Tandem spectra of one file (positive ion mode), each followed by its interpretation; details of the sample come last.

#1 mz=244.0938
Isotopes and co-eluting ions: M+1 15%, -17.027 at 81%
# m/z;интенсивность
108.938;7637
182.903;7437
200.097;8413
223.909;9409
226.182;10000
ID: No annotation. Observed at 1.0 min. Energy setting: 35.

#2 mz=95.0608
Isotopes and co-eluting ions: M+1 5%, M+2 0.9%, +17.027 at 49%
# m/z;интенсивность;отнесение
53.919;52;
53.998;1400;
54.035;1654;C3H4N+ (loss of C2H3N)
67.030;182;C3H3N2+ (loss of C2H4)
67.055;150;
68.050;868;C4H6N+ (loss of HCN)
72.045;172;
91.063;63;
95.061;10000;precursor
ID: The ion is C5H7N2+. Observed at 1.2 min. Energy setting: 35.

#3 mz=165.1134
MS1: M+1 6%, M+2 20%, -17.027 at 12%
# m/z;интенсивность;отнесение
59.061;527;C2H7N2+ (loss of C6H6N2)
77.037;491;C6H5+ (loss of C2H8N4)
79.970;605;
83.061;3875;C4H7N2+ (loss of C4H6N2)
107.061;5942;C6H7N2+ (loss of C2H6N2)
117.095;556;
123.955;804;
124.041;864;
124.059;1140;
124.087;8687;C6H10N3+ (loss of C2H3N)
147.092;627;
148.087;10000;C8H10N3+ (loss of NH3)
165.114;7544;precursor
ID: The ion is C8H13N4+. Observed at 1.0 min. Energy setting: 35.

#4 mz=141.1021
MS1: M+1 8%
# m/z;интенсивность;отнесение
59.061;69;C2H7N2+ (loss of C5H6O)
60.045;236;C2H6NO+ (loss of C5H7N)
71.061;64;
72.081;643;C4H10N+ (loss of C3H3NO)
82.066;317;C5H8N+ (loss of C2H5NO)
83.086;102;C6H11+ (loss of CH2N2O)
85.077;294;C4H9N2+ (loss of C3H4O)
95.061;62;
95.086;104;
96.081;171;C6H10N+ (loss of CH3NO)
98.072;131;
100.051;79;
100.076;1294;C5H10NO+ (loss of C2H3N)
100.113;224;
112.087;699;
113.108;1688;C6H13N2+ (loss of CO)
141.103;10000;precursor
ID: The ion is C7H13N2O+. Observed at 0.8 min. Energy setting: 35.

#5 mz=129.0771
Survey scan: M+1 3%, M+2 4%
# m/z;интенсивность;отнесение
70.066;348;
84.056;210;
84.082;241;
85.040;4998;C3H5N2O+ (loss of CH4N2)
87.056;268;
88.051;10000;
88.076;7729;
88.113;290;
89.035;584;
101.083;1033;
111.056;449;
112.051;2854;C4H6N3O+ (loss of NH3)
129.077;7583;precursor
ID: The ion is C4H9N4O+. Observed at 1.1 min. Energy setting: 35.

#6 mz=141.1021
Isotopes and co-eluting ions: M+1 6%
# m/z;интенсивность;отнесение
50.901;56;
55.055;71;C4H7+ (loss of C3H6N2O)
57.031;53;
60.045;256;C2H6NO+ (loss of C5H7N)
72.081;705;C4H10N+ (loss of C3H3NO)
82.066;421;C5H8N+ (loss of C2H5NO)
83.050;74;C5H7O+ (loss of C2H6N2)
83.086;65;C6H11+ (loss of CH2N2O)
85.077;299;C4H9N2+ (loss of C3H4O)
95.086;69;
96.081;200;C6H10N+ (loss of CH3NO)
98.072;169;
99.092;84;C5H11N2+ (loss of C2H2O)
100.076;1066;C5H10NO+ (loss of C2H3N)
100.113;164;
112.087;615;
113.108;1616;C6H13N2+ (loss of CO)
123.056;99;
141.102;10000;precursor
ID: The ion is C7H13N2O+. Observed at 1.2 min. Energy setting: 35.

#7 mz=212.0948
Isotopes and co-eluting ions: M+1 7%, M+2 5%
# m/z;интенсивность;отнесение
58.066;79;C3H8N+ (loss of C4H10O4S)
72.081;215;C4H10N+ (loss of C3H8O4S)
90.092;773;C4H12NO+ (loss of C3H6O3S)
123.011;432;C3H7O3S+ (loss of C4H11NO)
168.069;253;C5H14NO3S+ (loss of C2H4O)
171.113;194;
212.095;10000;precursor
ID: The ion is C7H18NO4S+. Likely class: Organic sulfonic acids and derivatives. Observed at 1.1 min. Energy setting: 35.
Ranked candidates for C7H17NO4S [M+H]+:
- C[N+](C)(CCO)CCCS(=O)(=O)[O-], p=0.30
- other, p=0.70

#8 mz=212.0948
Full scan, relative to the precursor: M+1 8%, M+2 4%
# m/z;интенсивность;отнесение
58.066;82;C3H8N+ (loss of C4H10O4S)
72.081;255;C4H10N+ (loss of C3H8O4S)
90.092;809;C4H12NO+ (loss of C3H6O3S)
123.011;425;C3H7O3S+ (loss of C4H11NO)
168.069;303;C5H14NO3S+ (loss of C2H4O)
171.113;225;
212.095;10000;precursor
ID: The ion is C7H18NO4S+. Likely class: Organic sulfonic acids and derivatives. Observed at 0.7 min. Energy setting: 35.
Ranked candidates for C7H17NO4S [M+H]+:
- C[N+](C)(CCO)CCCS(=O)(=O)[O-], p=0.30
- other, p=0.70

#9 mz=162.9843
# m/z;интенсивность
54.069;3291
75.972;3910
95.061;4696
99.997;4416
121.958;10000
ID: Unknown. Observed at 1.1 min. Energy setting: 35.

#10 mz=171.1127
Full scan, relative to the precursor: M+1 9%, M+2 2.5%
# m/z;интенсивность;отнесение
72.045;474;C3H6NO+ (loss of C5H9NO)
83.086;219;C6H11+ (loss of C2H4N2O2)
89.071;993;C3H9N2O+ (loss of C5H6O)
114.091;168;
125.108;4956;C7H13N2+ (loss of CH2O2)
126.091;285;C7H12NO+ (loss of CH3NO)
130.159;354;
142.087;151;
143.118;260;C7H15N2O+ (loss of CO)
153.102;129;
154.086;121;
154.123;413;
171.113;10000;precursor
ID: The ion is C8H15N2O2+. Observed at 0.8 min. Energy setting: 35.
Ranked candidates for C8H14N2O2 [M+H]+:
- 2-methyl-5-propan-2-yl-2,5-dihydropyrazine-3,6-diol, CC1N=C(O)C(C(C)C)N=C1O, p=0.08
- 1,5-diazecane-2,6-dione, O=C1CCCCNC(=O)CCN1, p=0.05
- other, p=0.87

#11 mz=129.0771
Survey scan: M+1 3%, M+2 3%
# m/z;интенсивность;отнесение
70.066;428;
83.061;214;
84.056;276;
84.081;351;
85.040;5303;C3H5N2O+ (loss of CH4N2)
88.051;10000;
88.076;8428;
88.113;222;
89.035;653;
101.083;1177;
111.055;682;
112.051;3245;C4H6N3O+ (loss of NH3)
129.077;9287;precursor
ID: The ion is C4H9N4O+. Observed at 0.8 min. Energy setting: 35.

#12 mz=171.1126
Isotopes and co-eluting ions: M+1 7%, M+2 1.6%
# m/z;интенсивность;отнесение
72.045;573;C3H6NO+ (loss of C5H9NO)
83.086;157;
89.071;905;C3H9N2O+ (loss of C5H6O)
109.102;129;
114.092;118;
125.108;5166;C7H13N2+ (loss of CH2O2)
126.091;447;C7H12NO+ (loss of CH3NO)
130.159;492;
142.087;146;
143.118;308;C7H15N2O+ (loss of CO)
153.102;196;
154.086;226;C8H12NO2+ (loss of NH3)
154.123;449;
171.113;10000;precursor
ID: The ion is C8H15N2O2+. Observed at 1.2 min. Energy setting: 35.

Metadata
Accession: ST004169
